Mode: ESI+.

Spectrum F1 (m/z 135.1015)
89.033 (41), 89.059 (999, C4H9O2+ (loss of C2H6O)), 97.006 (51), 105.036 (65), 107.070 (41, C4H11O3+ (loss of C2H4)), 114.092 (47), 117.091 (145, C6H13O2+ (loss of H2O)), 120.042 (51), 123.067 (57), 135.099 (399)
-> Ion C6H15O3+, likely [M+H]+ of C6H14O3; structure open. (p = 0.97). Elutes at 44 s.
Ranked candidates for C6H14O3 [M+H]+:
- 2-(2-Ethoxyethoxy)ethanol, CCOCCOCCO: 0.29
- other: 0.71

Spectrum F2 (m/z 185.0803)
109.064 (27), 110.037 (31), 111.044 (32, C6H7O2+ (loss of C3H6O2)), 125.060 (180, C7H9O2+ (loss of C2H4O2)), 126.061 (24), 127.039 (37, C6H7O3+ (loss of C3H6O)), 139.039 (87, C7H7O3+ (loss of C2H6O)), 153.054 (426, C8H9O3+ (loss of CH4O)), 154.062 (232, C8H10O3+•), 155.035 (29), 161.062 (19), 170.056 (26), 185.081 (999, precursor)
-> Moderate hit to 3,4,5-Trimethoxyphenol, COc1cc(O)cc(OC)c1OC; C9H12O4 as [M+H]+. The formula is firmer than the structure. (Phenols). Elutes at 120 s.

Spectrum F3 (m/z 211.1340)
85.029 (46, C4H5O2+), 92.034 (41), 93.067 (43), 94.066 (43), 95.049 (460, C6H7O+), 95.086 (315, C7H11+), 98.974 (50), 99.045 (596, C5H7O2+), 109.062 (121), 111.082 (62), 127.110 (41), 129.088 (43), 133.102 (65), 135.079 (212), 150.061 (88), 151.111 (205, C10H15O+ (loss of C2H4O2)), 153.056 (41), 153.091 (799, C9H13O2+ (loss of C3H6O)), 155.073 (45), 157.030 (52), 163.073 (41), 167.108 (46), 169.122 (999, C10H17O2+ (loss of C2H2O)), 170.129 (133), 171.067 (41), 174.102 (55), 177.078 (43), 179.030 (65), 181.085 (48, C10H13O3+ (loss of C2H6)), 191.102 (46), 193.074 (76), 193.125 (293), 195.107 (131), 205.998 (48), 211.133 (951, precursor)
-> Ion C12H19O3+, likely [M+H]+ of C12H18O3; structure open. (p = 0.91). Elutes at 122 s.

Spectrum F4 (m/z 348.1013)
106.065 (602, C7H8N+), 107.069 (49), 118.065 (75, C8H8N+), 140.017 (46, C6H6NOS+), 140.031 (53), 158.027 (999, C6H8NO2S+), 159.029 (80), 174.055 (626, C10H8NO2+), 175.057 (54), 191.041 (62), 191.081 (59, C10H11N2O2+), 192.047 (245, C10H10NOS+), 348.104 (41, precursor)
-> The ion is C16H18N3O4S+. Class: Lactams. (p = 1.00). Elutes at 125 s.

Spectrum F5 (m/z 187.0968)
77.007 (41), 79.054 (76, C6H7+), 81.069 (189, C6H9+), 82.074 (41), 84.997 (44), 95.086 (155, C7H11+ (loss of C2H4O4)), 96.088 (94), 107.086 (53, C8H11+ (loss of CH4O4)), 110.071 (46), 116.104 (48), 123.081 (999, C8H11O+ (loss of CH2O2 + H2O)), 124.076 (115), 127.073 (41), 131.042 (55), 139.083 (56), 141.090 (549, C8H13O2+ (loss of CH2O2)), 142.095 (85), 151.073 (260), 152.075 (51), 153.091 (74), 153.111 (46), 169.086 (312, C9H13O3+ (loss of H2O)), 171.115 (42), 172.991 (51), 187.096 (745, precursor)
-> Ion C9H15O4+, likely [M+H]+ of C9H14O4; structure open. (p = 0.93). Elutes at 128 s.
Ranked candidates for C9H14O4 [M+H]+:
- 3-(7-oxooxepan-2-yl)propanoic acid, O=C(O)CCC1CCCCC(=O)O1: 0.06
- other: 0.94

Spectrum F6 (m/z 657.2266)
156.011 (420), 207.139 (76, C10H20FO3+), 271.032 (999), 272.037 (153), 273.029 (44), 325.158 (44), 409.185 (42)
-> Best formula C34H35F3N2O6S as [M+H]+; not identified further. Elutes at 132 s.

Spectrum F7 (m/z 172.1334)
83.058 (65), 108.089 (46), 109.067 (58), 109.097 (134), 113.058 (46), 125.096 (162, C8H13O+ (loss of CH5NO)), 126.122 (39), 127.074 (58, C7H11O2+ (loss of C2H7N)), 131.049 (197), 131.081 (123), 135.079 (46), 137.098 (39), 143.108 (139), 144.057 (60), 144.111 (141), 145.067 (51), 145.096 (58), 150.023 (65), 151.068 (97), 154.122 (758, C9H16NO+ (loss of H2O)), 155.101 (56), 155.121 (51), 160.070 (56), 161.066 (72), 172.133 (999, precursor)
-> The ion is C9H18NO2+. May be an in-source fragment. (p = 1.00). Elutes at 143 s.

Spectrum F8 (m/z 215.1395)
83.083 (52), 91.055 (42, C7H7+), 95.085 (62, C7H11+), 109.097 (52), 136.113 (44, C9H14N+ (loss of CH5NO3)), 137.096 (250, C9H13O+ (loss of CH6N2O2)), 138.099 (65), 154.123 (999, C9H16NO+ (loss of CH3NO2)), 155.109 (95), 172.133 (976, C9H18NO2+ (loss of HNCO)), 173.063 (186), 173.135 (75), 179.106 (44), 197.128 (252, C10H17N2O2+ (loss of H2O)), 215.138 (325, precursor)
-> Ion C10H19N2O3+, likely [M+H]+ of C10H18N2O3; structure open. (p = 0.95). Elutes at 144 s.
Ranked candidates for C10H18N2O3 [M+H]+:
- Dethiobiotin, CC1NC(=O)NC1CCCCCC(=O)O: 0.38
- 2-[1-[(carbamoylamino)methyl]cyclohexyl]acetic acid, NC(=O)NCC1(CC(=O)O)CCCCC1: 0.16
- other: 0.46

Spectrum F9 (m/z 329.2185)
85.027 (7), 95.085 (7, C7H11+), 99.044 (5, C5H7O2+), 109.101 (12, C8H13+), 112.086 (14, C5H10N3+), 114.103 (7, C5H12N3+), 116.069 (14), 119.084 (12), 130.094 (8), 137.096 (18, C9H13O+), 151.076 (7, C9H11O2+), 154.121 (6), 155.105 (123), 156.110 (13), 158.091 (24), 166.124 (6, C10H16NO+), 170.057 (10), 175.119 (68, C6H15N4O2+), 208.171 (5), 237.088 (8), 251.169 (7), 267.222 (8), 269.186 (5, C14H25N2O3+ (loss of CH4N2O)), 270.167 (10), 287.127 (6), 294.185 (6), 295.186 (5), 304.130 (5), 311.125 (18), 311.206 (11), 312.192 (10, C15H26N3O4+ (loss of NH3)), 327.194 (5), 329.218 (999, precursor)
-> Ion C15H29N4O4+, likely [M+H]+ of C15H28N4O4; structure open. Class: Carboxylic acids and derivatives. (p = 0.95). Elutes at 162 s.

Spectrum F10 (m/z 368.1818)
148.049 (77), 218.129 (388, C12H16N3O+), 219.132 (41), 236.139 (999, C12H18N3O2+), 237.145 (174), 368.183 (97, precursor)
-> Ion C17H26N3O6+, likely [M+H]+ of C17H25N3O6; structure open. Class: Pyrimidine nucleosides. (p = 0.95). Elutes at 162 s.
Ranked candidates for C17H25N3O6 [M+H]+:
- CCCCCC(O)c1cnc2ccn(C3OC(CO)C(O)C3O)c(=O)n12 (in silico): 0.15
- other: 0.85

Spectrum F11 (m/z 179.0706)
81.070 (15, C6H9+ (loss of C4H2O3)), 91.061 (22), 95.051 (15), 103.054 (27, C8H7+ (loss of C2H4O3)), 108.060 (25), 111.033 (17), 115.052 (31), 118.038 (33), 119.050 (114, C8H7O+ (loss of C2H4O2)), 119.086 (14), 120.053 (24), 123.086 (14), 124.992 (22), 125.062 (14), 133.107 (45), 135.046 (18), 136.054 (31), 137.061 (15), 138.029 (16), 146.032 (28), 147.045 (331, C9H7O2+ (loss of CH4O)), 148.044 (38), 149.019 (17), 150.062 (19), 161.059 (238, C10H9O2+ (loss of H2O)), 161.101 (18), 162.063 (43), 163.949 (14), 165.054 (15, C9H9O3+ (loss of CH2)), 167.086 (27), 176.083 (24), 179.071 (999, precursor)
-> Ion C10H11O3+, likely [M+H]+ of C10H10O3; structure open. (p = 0.91). Elutes at 168 s.
Ranked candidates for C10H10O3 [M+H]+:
- Methyl 4-hydroxycinnamate, COC(=O)C=Cc1ccc(O)cc1: 0.17
- Coniferyl aldehyde, COc1cc(C=CC=O)ccc1O: 0.10
- 3-(3-hydroxy-4-methoxyphenyl)prop-2-enal, COc1ccc(C=CC=O)cc1O: 0.08
- other: 0.65

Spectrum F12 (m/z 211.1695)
83.049 (72, C5H7O+), 95.085 (214, C7H11+), 97.101 (53, C7H13+), 99.042 (62), 107.083 (72), 109.101 (725, C8H13+), 110.106 (105), 119.085 (165), 121.101 (79, C9H13+ (loss of C4H10O2)), 123.081 (110, C8H11O+ (loss of C5H12O)), 123.117 (106, C9H15+ (loss of C4H8O2)), 133.101 (157, C10H13+ (loss of C3H10O2)), 135.117 (999, C10H15+ (loss of C3H8O2)), 136.120 (97), 137.095 (257), 149.136 (59), 151.111 (223, C10H15O+ (loss of C3H8O)), 151.150 (184), 153.125 (71), 165.161 (108), 167.070 (103), 175.149 (457), 193.125 (158), 193.159 (934, C13H21O+ (loss of H2O)), 211.169 (840, precursor)
-> The ion is C13H23O2+. May be an in-source fragment. (p = 1.00). Elutes at 178 s.

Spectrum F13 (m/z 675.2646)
137.059 (82, C8H9O2+), 151.039 (999, C8H7O3+), 152.043 (140), 169.050 (104, C8H9O4+), 181.049 (255, C9H9O4+), 295.079 (54), 313.092 (394, C14H17O8+), 314.094 (50), 315.099 (47), 327.160 (48, C20H23O4+), 343.105 (47)
-> The ion is C34H43O14+. Class: Lignan glycosides. (p = 0.99). Elutes at 202 s.

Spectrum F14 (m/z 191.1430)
83.052 (87), 91.051 (90), 95.087 (48), 121.100 (78), 122.072 (55), 126.108 (55), 133.101 (999, C10H13+ (loss of C3H6O)), 135.083 (124), 135.117 (41, C10H15+ (loss of C3H4O)), 137.094 (117), 142.085 (42), 147.124 (41), 149.134 (145), 155.112 (41), 163.137 (99), 164.153 (41), 171.080 (57), 173.134 (46), 174.139 (48), 181.034 (51), 191.144 (501, precursor)
-> The ion is C13H19O+. (p = 0.98). Elutes at 203 s.
Ranked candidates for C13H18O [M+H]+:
- 3-(4-Isopropylphenyl)isobutyraldehyde, CC(C=O)Cc1ccc(C(C)C)cc1: 0.11
- Megastigmatrienone, C=CC=CC1C(C)=CC(=O)CC1(C)C: 0.11
- 4-(2,4,4-trimethylcyclohexa-1,5-dien-1-yl)but-3-en-2-one, CC(=O)C=CC1=C(C)CC(C)(C)C=C1: 0.06
- 4-(2,6,6-trimethylcyclohexa-2,4-dien-1-yl)but-3-en-2-one, CC(=O)C=CC1C(C)=CC=CC1(C)C: 0.05
- other: 0.67

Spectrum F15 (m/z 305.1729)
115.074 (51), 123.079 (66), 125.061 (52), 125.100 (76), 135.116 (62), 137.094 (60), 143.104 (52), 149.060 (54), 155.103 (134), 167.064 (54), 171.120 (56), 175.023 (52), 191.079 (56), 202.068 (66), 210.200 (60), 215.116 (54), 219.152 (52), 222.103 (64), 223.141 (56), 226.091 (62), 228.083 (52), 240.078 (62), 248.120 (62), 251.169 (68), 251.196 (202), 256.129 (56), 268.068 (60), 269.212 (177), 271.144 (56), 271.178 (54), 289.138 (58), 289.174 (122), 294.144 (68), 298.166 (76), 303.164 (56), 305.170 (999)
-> Not annotated. Elutes at 229 s.

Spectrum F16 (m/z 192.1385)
107.084 (32), 119.048 (485, C8H7O+ (loss of C4H11N)), 120.051 (89), 133.096 (37), 135.118 (44, C10H15+ (loss of C2H3NO)), 139.052 (50), 149.094 (39), 149.136 (46), 153.021 (36), 161.051 (28), 163.057 (39), 164.047 (39), 167.956 (43), 175.112 (28, C12H15O+ (loss of NH3)), 175.139 (48), 176.100 (37), 192.138 (999, precursor)
-> The ion is C12H18NO+. (p = 0.94). Elutes at 242 s.

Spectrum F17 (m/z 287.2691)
217.084 (50), 221.022 (40), 226.217 (999, C14H28NO+ (loss of C2H7NO)), 227.219 (260), 269.138 (49), 270.249 (135), 271.177 (61), 287.269 (713, precursor)
-> The ion is C16H35N2O2+. (p = 0.96). Elutes at 267 s.
Ranked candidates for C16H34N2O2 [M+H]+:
- N-[2-(2-hydroxyethylamino)ethyl]dodecanamide, CCCCCCCCCCCC(=O)NCCNCCO: 0.14
- N-[2-(2-aminoethoxy)ethyl]dodecanamide, CCCCCCCCCCCC(=O)NCCOCCN: 0.10
- other: 0.76

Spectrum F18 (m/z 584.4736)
83.086 (30, C6H11+), 85.100 (45), 87.039 (33), 89.059 (289, C4H9O2+), 99.114 (37), 101.058 (27), 101.077 (28), 103.041 (39), 115.076 (28, C6H11O2+), 117.091 (99, C6H13O2+), 127.147 (36), 133.086 (183, C6H13O3+), 137.107 (80), 155.179 (29, C11H23+), 166.129 (52), 175.133 (30, C9H19O3+), 177.112 (169, C8H17O4+), 197.228 (40), 204.155 (35), 221.142 (41), 233.177 (51), 265.164 (32, C12H25O6+), 285.277 (69), 307.259 (37), 327.202 (31, C14H31O8+), 329.300 (49), 330.312 (27), 371.232 (79), 505.339 (31), 523.421 (174, C28H59O8+ (loss of C2H7NO)), 567.396 (70), 567.448 (655, C30H63O9+ (loss of NH3)), 568.452 (229), 569.459 (54), 582.381 (46), 584.473 (999, precursor)
-> Ion C30H66NO9+, likely [M+NH4]+ of C30H62O9; structure open. Class: Organooxygen compounds. (p = 0.92). Elutes at 426 s.
Ranked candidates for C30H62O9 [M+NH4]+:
- CCCCCCCCCCCCCCOCCOCCOCCOCCOCCOCCOCCOCCO: 0.51
- other: 0.49

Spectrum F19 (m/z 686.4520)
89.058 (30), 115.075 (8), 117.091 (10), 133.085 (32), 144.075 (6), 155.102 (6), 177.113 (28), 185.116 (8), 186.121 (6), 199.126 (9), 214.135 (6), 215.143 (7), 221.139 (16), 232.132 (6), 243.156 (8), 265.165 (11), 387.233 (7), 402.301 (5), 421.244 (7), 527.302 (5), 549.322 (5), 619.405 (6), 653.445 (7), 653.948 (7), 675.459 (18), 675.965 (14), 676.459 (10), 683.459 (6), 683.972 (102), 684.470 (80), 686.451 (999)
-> Not annotated. Elutes at 477 s.

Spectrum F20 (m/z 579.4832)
85.100 (97), 89.060 (772), 111.115 (55), 117.090 (130, C6H13O2+), 125.131 (54), 131.070 (68, C6H11O3+), 133.086 (641), 134.092 (49), 137.105 (55), 141.162 (63), 175.133 (55, C9H19O3+), 177.111 (460), 178.114 (61), 179.118 (50), 191.133 (68), 195.149 (63), 221.138 (116), 244.162 (48), 253.284 (100), 265.167 (62), 273.194 (57), 283.166 (58), 297.314 (87, C20H41O+), 327.199 (498), 328.210 (106), 341.343 (182, C22H45O2+), 385.368 (159, C24H49O3+), 433.285 (48), 535.449 (61), 536.462 (51), 561.473 (46, C32H65O7+ (loss of H2O)), 563.398 (54), 576.376 (49), 576.877 (54), 577.387 (45), 579.483 (999, precursor)
-> Ion C32H67O8+, likely [M+H]+ of C32H66O8; structure open. Class: Organooxygen compounds. (p = 0.92). Elutes at 498 s.
Ranked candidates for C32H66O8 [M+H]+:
- CCCCCCCCCCCCCCCCCCOCCOCCOCCOCCOCCOCCOCCO: 0.40
- other: 0.60

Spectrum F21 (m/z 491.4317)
85.100 (86, C6H13+), 87.044 (43), 89.060 (840), 97.101 (47, C7H13+), 113.129 (51), 117.089 (66), 127.147 (43, C9H19+), 133.086 (657), 151.096 (100, C6H15O4+), 152.100 (39), 177.112 (286), 195.124 (64), 221.139 (80), 239.149 (366, C10H23O6+), 240.152 (55), 253.293 (44), 341.344 (90), 385.381 (34), 429.370 (61), 447.393 (68), 489.357 (47), 491.433 (999, precursor)
-> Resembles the [M+H]+ spectrum of Laureth-5 (CCCCCCCCCCCCOCCOCCOCCOCCOCCO, m/z 407.3367); the precursor differs by +C6H12. (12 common, 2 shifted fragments) Likely C28H58O6, observed as [M+H]+. Likely change: C6H12 more (longer chain). Treat the relationship as a lead only. Elutes at 501 s.
